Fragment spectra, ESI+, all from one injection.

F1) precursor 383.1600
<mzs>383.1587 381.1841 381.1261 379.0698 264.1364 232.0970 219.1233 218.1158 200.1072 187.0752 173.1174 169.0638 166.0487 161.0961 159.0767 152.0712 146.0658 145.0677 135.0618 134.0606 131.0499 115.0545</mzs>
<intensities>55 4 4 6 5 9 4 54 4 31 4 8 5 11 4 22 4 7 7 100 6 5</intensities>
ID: Likely formula C21H22N2O5 ([M+H]+, ion C21H23N2O5+). Observed at 429 s.

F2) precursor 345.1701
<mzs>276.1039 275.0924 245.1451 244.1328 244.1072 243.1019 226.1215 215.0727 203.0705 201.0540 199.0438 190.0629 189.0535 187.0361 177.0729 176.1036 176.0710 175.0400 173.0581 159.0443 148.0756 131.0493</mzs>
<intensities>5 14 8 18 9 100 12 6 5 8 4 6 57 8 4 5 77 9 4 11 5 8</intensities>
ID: Likely formula C20H24O5 ([M+H]+, ion C20H25O5+). Observed at 431 s.
Chance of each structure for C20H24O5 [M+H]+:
- C=C(C)C(COC(=O)CC(C)C)c1c(OC)ccc2ccc(=O)oc12 7%
- COc1ccc2ccc(=O)oc2c1CC=C(C)COC(=O)CC(C)C 5%
- other 88%

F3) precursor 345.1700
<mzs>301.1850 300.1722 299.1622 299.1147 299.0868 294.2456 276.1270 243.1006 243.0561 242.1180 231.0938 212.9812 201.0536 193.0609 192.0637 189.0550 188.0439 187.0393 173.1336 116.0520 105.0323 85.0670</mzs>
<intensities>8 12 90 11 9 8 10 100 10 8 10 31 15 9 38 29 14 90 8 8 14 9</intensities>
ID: The ion is C20H25O5+. Observed at 434 s.

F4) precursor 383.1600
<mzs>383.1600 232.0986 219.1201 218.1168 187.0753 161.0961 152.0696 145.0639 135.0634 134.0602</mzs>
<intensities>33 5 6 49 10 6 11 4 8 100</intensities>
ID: Likely formula C21H22N2O5 ([M+H]+, ion C21H23N2O5+). Observed at 436 s.

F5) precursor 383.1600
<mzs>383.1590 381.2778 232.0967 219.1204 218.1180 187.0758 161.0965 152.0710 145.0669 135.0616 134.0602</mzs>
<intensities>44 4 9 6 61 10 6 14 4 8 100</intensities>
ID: Likely formula C21H22N2O5 ([M+H]+, ion C21H23N2O5+). Observed at 437 s.

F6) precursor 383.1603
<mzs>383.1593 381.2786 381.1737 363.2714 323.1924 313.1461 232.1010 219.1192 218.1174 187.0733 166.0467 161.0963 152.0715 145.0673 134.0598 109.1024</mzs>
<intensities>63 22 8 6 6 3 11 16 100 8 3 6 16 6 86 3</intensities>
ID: Likely formula C21H22N2O5 ([M+H]+, ion C21H23N2O5+). Observed at 438 s.

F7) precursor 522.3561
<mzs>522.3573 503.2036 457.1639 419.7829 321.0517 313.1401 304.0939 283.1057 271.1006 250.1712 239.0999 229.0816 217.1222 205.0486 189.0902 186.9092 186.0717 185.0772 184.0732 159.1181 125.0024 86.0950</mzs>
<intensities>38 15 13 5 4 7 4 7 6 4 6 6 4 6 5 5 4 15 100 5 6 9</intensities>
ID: [M+H]+ of LPC 18:1, C26H52NO7P (rule-based lipid annotation). Observed at 444 s.

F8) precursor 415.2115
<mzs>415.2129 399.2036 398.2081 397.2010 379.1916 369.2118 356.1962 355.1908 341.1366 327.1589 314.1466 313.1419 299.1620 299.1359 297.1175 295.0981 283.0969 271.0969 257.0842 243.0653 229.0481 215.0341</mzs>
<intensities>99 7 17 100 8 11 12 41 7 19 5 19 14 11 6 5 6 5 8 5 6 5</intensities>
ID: Fragment formulas: 397.2010 C24H29O5+, 355.1908 C22H27O4+, 327.1589 C20H23O4+. Likely formula C24H30O6 ([M+H]+, ion C24H31O6+). Observed at 448 s.

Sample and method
Sample origin: Citrus sinensis
Instrument: maXis 4G
Study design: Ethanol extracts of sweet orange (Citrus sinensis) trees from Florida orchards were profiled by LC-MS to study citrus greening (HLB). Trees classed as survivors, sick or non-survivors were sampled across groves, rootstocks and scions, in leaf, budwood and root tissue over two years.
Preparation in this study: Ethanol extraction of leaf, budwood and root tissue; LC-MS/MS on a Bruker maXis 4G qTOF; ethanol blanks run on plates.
Setting: orchard grove
Disease rating: 3
Strain: Hamlin scion
Genotype: rootstock Swingle
Health: Sick
Extract: ethanol
Material: Roots
Data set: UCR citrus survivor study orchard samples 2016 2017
